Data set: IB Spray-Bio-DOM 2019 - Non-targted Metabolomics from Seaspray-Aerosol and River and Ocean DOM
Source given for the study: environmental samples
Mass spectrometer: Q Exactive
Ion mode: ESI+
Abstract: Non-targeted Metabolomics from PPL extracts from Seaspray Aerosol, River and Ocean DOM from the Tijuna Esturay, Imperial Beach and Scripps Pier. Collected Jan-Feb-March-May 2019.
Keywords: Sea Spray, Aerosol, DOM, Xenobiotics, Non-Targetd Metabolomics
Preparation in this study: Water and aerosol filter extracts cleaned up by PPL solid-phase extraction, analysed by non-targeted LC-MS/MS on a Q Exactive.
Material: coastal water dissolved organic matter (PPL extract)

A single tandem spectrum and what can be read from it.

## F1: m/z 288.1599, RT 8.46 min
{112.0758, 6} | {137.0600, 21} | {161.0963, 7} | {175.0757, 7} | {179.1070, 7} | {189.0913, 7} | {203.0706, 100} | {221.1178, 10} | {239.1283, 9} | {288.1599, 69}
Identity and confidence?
The ion is C17H22NO3+. (p = 1.00).
Assigned peaks: 112.0758 C6H10NO+; 137.0600 C8H9O2+; 161.0963 C11H13O+; 175.0757 C11H11O2+; 179.1070 C11H15O2+; 189.0913 C12H13O2+; 203.0706 C12H11O3+; 221.1178 C13H17O3+; 288.1599 precursor
